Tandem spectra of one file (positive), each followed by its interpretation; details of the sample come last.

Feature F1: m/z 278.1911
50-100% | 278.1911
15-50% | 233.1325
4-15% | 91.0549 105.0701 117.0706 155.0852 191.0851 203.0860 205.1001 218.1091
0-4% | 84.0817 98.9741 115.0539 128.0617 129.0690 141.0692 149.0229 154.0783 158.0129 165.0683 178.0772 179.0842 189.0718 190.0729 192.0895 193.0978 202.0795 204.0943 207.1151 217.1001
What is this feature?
Composition C20H24N+; not identified further. Class: Dibenzocycloheptenes. Eluted at 53 s.
Fragment ions: 84.0817 C5H10N+ (loss of C15H14); 91.0549 C7H7+ (loss of C13H17N); 105.0701 C8H9+ (loss of C12H15N); 115.0539 C9H7+ (loss of C11H17N); 117.0706 C9H9+ (loss of C11H15N); 129.0690 C10H9+ (loss of C10H15N); 141.0692 C11H9+ (loss of C9H15N); 155.0852 C12H11+ (loss of C8H13N); 178.0772 C14H10+•; 191.0851 C15H11+ (loss of C5H13N); 204.0943 C16H12+•; 205.1001 C16H13+ (loss of C4H11N); 218.1091 C17H14+•; 233.1325 C18H17+ (loss of C2H7N); 278.1911 precursor

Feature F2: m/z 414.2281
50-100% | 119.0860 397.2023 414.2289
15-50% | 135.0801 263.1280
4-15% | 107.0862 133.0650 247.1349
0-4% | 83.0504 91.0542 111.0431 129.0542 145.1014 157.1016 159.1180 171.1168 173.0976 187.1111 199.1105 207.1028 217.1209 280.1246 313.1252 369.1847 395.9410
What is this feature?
C24H32NO5+; most likely C24H28O5 as [M+NH4]+. No structure assigned. Eluted at 53 s.
Fragment ions: 107.0862 C8H11+; 119.0860 C9H11+; 133.0650 C9H9O+; 135.0801 C9H11O+; 263.1280 C15H19O4+ (loss of C9H13NO); 397.2023 C24H29O5+ (loss of NH3); 414.2289 precursor

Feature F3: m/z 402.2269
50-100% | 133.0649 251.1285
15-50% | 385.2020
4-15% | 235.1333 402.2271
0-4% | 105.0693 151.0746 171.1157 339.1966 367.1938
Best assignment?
Best ion formula, uncertain: C23H32NO5+. Eluted at 56 s.
Fragment ions: 133.0649 C9H9O+; 235.1333 C14H19O3+ (loss of C9H13NO2); 251.1285 C14H19O4+ (loss of C9H13NO); 385.2020 C23H29O5+ (loss of NH3); 402.2271 precursor

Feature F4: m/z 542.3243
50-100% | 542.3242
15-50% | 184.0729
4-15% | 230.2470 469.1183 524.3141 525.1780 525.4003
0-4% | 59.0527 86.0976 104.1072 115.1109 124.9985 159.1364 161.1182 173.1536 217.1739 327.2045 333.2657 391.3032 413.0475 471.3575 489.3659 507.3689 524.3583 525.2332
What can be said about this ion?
LPC 20:5, C28H48NO7P, [M+H]+; lysophosphatidylcholine by its class-specific fragments. Eluted at 61 s.
Fragment ions: 104.1072 C5H14NO+; 115.1109 C7H15O+; 173.1536 C10H21O2+; 184.0729 C5H15NO4P+; 230.2470 C14H32NO+; 524.3141 C28H47NO6P+ (loss of H2O); 542.3242 precursor

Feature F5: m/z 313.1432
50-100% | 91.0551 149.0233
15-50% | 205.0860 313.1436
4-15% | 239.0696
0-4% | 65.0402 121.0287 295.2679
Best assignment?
Composition C19H21O4+; not identified further. Class: Benzene and substituted derivatives. Eluted at 66 s.
Fragment ions: 91.0551 C7H7+; 149.0233 C8H5O3+ (loss of C11H16O); 205.0860 C12H13O3+ (loss of C7H8O); 239.0696 C15H11O3+ (loss of C4H10O); 313.1436 precursor

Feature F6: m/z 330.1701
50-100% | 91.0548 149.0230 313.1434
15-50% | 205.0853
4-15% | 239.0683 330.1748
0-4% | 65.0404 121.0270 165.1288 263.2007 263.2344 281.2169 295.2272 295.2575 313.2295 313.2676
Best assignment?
Benzyl butyl phthalate, CCCCOC(=O)c1ccccc1C(=O)OCc1ccccc1 or a close isomer (C19H20O4, [M+NH4]+). Class: Benzene and substituted derivatives. Eluted at 67 s.
Candidates for C19H20O4 [M+NH4]+, with the chance of each: Benzyl butyl phthalate, CCCCOC(=O)c1ccccc1C(=O)OCc1ccccc1: 99%; other: 1%
Fragment ions: 91.0548 C7H7+; 149.0230 C8H5O3+ (loss of C11H19NO); 205.0853 C12H13O3+ (loss of C7H11NO); 313.1434 C19H21O4+ (loss of NH3)

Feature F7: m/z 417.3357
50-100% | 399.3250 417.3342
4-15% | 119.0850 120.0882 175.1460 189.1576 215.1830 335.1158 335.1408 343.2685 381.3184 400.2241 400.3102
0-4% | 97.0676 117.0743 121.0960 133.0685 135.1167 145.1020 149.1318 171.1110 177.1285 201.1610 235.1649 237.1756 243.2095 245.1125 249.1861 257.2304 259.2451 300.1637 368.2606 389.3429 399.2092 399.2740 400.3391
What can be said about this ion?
Composition C27H45O3+; not identified further. Eluted at 69 s.
Fragment ions: 119.0850 C9H11+; 145.1020 C11H13+; 149.1318 C11H17+; 243.2095 C18H27+ (loss of C9H18O3); 249.1861 C16H25O2+ (loss of C11H20O); 389.3429 C26H45O2+ (loss of CO); 399.3250 C27H43O2+ (loss of H2O); 417.3342 precursor

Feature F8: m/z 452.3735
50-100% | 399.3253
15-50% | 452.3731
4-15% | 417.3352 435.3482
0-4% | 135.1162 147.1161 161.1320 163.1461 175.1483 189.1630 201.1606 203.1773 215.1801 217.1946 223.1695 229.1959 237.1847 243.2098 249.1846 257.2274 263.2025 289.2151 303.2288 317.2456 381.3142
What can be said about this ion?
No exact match. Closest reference: ChenoDeoxyCholic acid, CC(CCC(=O)O)C1CCC2C3C(O)CC4CC(O)CCC4(C)C3CCC12C ([M+NH4]+ 410.3265), shifted by +42.0470 (+C3H6). So [M+NH4]+ of C27H46O4. The formula is firmer than the structure. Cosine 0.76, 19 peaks. Eluted at 74 s.
Fragment ions: 135.1162 C10H15+; 147.1161 C11H15+; 161.1320 C12H17+; 175.1483 C13H19+; 189.1630 C14H21+; 215.1801 C16H23+; 217.1946 C16H25+; 223.1695 C14H23O2+; 229.1959 C17H25+; 237.1847 C15H25O2+; 243.2098 C18H27+; 249.1846 C16H25O2+; 381.3142 C27H41O+ (loss of H9NO3); 399.3253 C27H43O2+ (loss of 2 H2O + NH3); 417.3352 C27H45O3+ (loss of H2O + NH3); 452.3731 precursor

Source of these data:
Sample origin: Homo sapiens
Sample: treatment: subcutaneous leptin; time: 1 month; clinical group: fatty liver disease (NAFLD); material: serum; method: positive mode QTOF
Dataset: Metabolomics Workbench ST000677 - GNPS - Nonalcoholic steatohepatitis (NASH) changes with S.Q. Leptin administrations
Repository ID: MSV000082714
